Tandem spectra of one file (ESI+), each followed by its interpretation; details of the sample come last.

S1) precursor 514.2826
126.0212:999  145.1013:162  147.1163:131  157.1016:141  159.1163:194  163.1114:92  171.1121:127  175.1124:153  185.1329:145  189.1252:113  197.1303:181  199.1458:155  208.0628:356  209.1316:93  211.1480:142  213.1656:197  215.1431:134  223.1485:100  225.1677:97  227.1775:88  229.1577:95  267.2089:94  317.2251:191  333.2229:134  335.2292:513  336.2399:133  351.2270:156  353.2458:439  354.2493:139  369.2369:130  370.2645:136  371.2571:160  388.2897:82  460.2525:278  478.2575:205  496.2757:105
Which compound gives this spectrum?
Level 3: related to the [M+H-H2O]+ ion of taurohyocholic acid, CC(CCC(=O)NCCS(=O)(=O)O)C1CCC2C3C(O)C(O)C4CC(O)CCC4(C)C3CCC12C, with +O (+15.9949 Da). That gives C26H44NO7S+. The link is tentative. RT 217 s.

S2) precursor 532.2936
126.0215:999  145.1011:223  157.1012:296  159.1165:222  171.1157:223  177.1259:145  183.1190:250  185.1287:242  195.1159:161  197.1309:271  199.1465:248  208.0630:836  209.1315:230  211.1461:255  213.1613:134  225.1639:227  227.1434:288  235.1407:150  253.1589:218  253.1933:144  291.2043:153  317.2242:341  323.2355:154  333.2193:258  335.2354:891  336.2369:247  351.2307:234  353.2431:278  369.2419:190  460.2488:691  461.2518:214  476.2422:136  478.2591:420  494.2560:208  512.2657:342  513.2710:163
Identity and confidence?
C26H46NO8S+; most likely C26H45NO8S as [M+H]+. No structure assigned. Class: Steroids and steroid derivatives. RT 218 s.

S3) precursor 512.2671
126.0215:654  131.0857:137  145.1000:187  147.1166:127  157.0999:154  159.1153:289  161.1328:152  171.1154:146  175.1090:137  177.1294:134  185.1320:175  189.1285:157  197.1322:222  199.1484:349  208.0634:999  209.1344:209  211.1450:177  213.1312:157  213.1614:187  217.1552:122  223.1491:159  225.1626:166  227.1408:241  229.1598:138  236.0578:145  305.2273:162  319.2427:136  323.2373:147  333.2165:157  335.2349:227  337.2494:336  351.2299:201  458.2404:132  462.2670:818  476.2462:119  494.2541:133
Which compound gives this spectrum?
Composition C26H42NO7S+; not identified further. Class: Steroids and steroid derivatives. RT 222 s.

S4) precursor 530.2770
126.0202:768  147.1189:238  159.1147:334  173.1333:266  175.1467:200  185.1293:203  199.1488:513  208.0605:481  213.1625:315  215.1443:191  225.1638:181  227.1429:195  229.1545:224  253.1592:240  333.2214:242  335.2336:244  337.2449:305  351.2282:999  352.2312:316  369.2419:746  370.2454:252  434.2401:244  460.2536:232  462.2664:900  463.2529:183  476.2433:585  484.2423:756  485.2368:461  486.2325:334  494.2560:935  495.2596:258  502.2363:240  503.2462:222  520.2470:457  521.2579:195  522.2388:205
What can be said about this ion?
C26H44NO8S+; most likely C26H43NO8S as [M+H]+. No structure assigned. Class: Steroids and steroid derivatives. RT 231 s.
Chance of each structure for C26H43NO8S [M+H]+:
- CC(C=CC(=O)NCCS(=O)(=O)O)C1CCC2C3C(O)C(O)C4CC(O)CCC4(C)C3CC(O)C12C (12%)
- none of these (88%)

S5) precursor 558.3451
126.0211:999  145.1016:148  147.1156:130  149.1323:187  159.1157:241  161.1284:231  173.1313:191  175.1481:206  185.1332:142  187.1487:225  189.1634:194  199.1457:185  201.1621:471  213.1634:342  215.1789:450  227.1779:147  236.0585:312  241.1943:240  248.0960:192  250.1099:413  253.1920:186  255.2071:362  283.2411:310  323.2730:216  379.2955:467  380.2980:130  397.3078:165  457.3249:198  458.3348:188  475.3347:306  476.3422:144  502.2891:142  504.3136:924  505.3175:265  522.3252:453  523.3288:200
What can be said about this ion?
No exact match. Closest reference: a known compound, CC(CCC(O)C(C)C(=O)NCCS(=O)(=O)O)C1CCC2C3C(O)CC4CC(O)CCC4(C)C3CC(O)C12C ([M+H-H2O]+ 556.3303), shifted by +2.0157 (+H2). Ion formula C29H52NO7S+. Treat the relationship as a lead only. RT 284 s.

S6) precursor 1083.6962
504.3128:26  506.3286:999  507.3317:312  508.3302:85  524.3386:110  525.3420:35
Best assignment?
Composition C58H103N2O12S2+; not identified further. Class: Steroids and steroid derivatives. RT 308 s.
Chance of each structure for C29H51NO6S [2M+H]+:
- 3alpha,7alpha-dihydroxy-5beta-cholestan-26-oyl taurine, CC(CCCC(C)C1CCC2C3C(O)CC4CC(O)CCC4(C)C3CCC12C)C(=O)NCCS(=O)(=O)O (30%)
- none of these (70%)

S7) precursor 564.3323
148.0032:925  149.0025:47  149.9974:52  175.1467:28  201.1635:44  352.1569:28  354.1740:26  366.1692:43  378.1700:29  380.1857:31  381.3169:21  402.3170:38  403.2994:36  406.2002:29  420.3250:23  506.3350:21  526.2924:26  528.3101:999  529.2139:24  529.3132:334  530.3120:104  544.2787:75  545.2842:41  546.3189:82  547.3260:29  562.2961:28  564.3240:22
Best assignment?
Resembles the [M+Na]+ spectrum of Taurodeoxycholic acid (CC(CCC(=O)NCCS(=O)(=O)O)C1CCC2C3CCC4CC(O)CCC4(C)C3CC(O)C12C, m/z 522.2860); the precursor differs by +C3H6. Ion C29H51NNaO6S+, neutral C29H51NO6S. The formula is firmer than the structure. RT 310 s.

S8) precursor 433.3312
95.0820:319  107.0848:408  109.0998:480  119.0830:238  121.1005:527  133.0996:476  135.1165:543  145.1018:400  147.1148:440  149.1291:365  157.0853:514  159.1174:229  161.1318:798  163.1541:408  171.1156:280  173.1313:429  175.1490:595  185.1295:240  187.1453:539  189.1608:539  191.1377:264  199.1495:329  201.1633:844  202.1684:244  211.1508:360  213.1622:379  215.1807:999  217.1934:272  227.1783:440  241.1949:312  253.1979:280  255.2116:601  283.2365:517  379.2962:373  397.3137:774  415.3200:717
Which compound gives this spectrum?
Level 2: C27H46O5 | [M+H-H2O]+ | O=C(O)C(C)C(O)CCC(C)C1CCC2C3C(O)CC4CC(O)CCC4(C)C3CCC12C. RT 336 s.

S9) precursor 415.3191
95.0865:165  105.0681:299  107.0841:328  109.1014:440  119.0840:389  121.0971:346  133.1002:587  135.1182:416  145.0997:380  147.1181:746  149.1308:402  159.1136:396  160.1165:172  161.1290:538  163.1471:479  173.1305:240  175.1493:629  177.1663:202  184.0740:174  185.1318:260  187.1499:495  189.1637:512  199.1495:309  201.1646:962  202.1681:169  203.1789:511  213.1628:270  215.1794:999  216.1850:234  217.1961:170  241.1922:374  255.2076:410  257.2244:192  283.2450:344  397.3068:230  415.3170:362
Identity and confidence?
Composition C27H43O3+; not identified further. Class: Steroids and steroid derivatives. RT 338 s.

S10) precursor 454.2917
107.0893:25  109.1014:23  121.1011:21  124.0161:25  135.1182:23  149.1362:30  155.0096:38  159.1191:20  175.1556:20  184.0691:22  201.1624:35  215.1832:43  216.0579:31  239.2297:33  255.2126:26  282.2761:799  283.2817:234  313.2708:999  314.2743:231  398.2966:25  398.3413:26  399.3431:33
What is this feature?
LPE 16:0, C21H44NO7P, [M+H]+; lysophosphatidylethanolamine by its class-specific fragments. RT 353 s.

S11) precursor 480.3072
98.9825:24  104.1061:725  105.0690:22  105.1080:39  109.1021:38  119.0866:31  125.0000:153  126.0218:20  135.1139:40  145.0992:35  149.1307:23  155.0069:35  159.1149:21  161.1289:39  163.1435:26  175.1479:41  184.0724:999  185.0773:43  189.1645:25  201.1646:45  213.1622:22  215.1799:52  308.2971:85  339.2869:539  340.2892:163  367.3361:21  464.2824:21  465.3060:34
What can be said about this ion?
Composition C23H47NO7P+; not identified further. RT 360 s.

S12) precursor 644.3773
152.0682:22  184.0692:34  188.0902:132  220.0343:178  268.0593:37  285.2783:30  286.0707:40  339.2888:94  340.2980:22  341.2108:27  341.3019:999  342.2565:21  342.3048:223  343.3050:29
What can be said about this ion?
Composition C29H59NO12P+; not identified further. Class: Glycerophospholipids. RT 365 s.

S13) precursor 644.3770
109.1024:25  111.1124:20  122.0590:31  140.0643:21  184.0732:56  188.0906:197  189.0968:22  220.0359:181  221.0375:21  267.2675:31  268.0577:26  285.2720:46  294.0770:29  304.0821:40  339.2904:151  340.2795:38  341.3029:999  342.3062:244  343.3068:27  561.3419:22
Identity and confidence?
Composition C29H59NO12P+; not identified further. Class: Glycerophospholipids. RT 366 s.

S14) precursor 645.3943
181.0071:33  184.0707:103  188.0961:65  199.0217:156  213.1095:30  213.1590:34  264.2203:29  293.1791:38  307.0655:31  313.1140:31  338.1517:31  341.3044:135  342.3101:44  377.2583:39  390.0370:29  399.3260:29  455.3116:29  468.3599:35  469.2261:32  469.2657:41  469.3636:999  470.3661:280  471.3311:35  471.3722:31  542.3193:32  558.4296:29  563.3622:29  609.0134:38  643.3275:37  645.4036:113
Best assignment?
C35H58NaO9+; most likely C35H58O9 as [M+Na]+. No structure assigned. RT 411 s.

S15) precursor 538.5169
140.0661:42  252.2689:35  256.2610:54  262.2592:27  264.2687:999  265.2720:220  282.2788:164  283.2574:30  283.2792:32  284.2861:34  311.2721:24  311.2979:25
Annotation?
Lipid: Cer 18:1;O2/16:0 (C34H67NO3, [M+H]+). Double-bond positions are not determined. RT 478 s.

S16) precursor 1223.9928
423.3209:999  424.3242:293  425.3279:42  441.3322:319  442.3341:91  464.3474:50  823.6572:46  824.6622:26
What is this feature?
Unknown. RT 480 s.

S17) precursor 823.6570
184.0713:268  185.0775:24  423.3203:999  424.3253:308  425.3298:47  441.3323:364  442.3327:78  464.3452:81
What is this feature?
Composition C54H88NaO4+; not identified further. Class: Steroids and steroid derivatives. RT 480 s.

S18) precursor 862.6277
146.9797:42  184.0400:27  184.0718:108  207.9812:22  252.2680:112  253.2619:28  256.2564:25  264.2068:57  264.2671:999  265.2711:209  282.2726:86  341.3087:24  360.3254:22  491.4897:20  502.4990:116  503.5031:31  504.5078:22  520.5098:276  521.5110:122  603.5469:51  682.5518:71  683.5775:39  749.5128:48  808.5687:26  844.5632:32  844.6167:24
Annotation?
Tentative: Hex2Cer 18:1;O2/16:0 (C46H87NO13, [M+H]+). Compound class: dihexosylceramide. RT 495 s.

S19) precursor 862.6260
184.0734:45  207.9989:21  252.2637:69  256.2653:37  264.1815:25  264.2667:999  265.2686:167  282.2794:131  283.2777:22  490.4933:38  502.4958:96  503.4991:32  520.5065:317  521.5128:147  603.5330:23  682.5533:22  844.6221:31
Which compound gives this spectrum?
C46H87NO13, seen as [M+H]+: Hex2Cer 18:1;O2/16:0. Belongs to dihexosylceramide. RT 498 s.

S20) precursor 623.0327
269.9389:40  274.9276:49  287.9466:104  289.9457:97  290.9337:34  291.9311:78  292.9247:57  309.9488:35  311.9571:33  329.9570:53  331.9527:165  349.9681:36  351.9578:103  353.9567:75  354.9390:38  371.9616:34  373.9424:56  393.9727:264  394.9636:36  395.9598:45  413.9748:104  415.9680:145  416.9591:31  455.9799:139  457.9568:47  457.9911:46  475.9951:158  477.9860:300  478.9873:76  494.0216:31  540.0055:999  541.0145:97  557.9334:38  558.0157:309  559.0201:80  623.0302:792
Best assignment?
Unknown. RT 499 s.

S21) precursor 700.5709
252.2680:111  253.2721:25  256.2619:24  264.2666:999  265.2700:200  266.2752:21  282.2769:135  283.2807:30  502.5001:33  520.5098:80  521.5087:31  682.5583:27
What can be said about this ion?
[M+H]+ of HexCer 18:1;O2/16:0, C40H77NO8 (rule-based lipid annotation). Double-bond positions are not determined. RT 517 s.

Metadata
Source given for the study: animalia
MS platform: maXis
Preparation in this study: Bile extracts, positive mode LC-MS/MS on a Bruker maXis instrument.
Method: positive mode LC-MS/MS, maXis
Material: bile
Study: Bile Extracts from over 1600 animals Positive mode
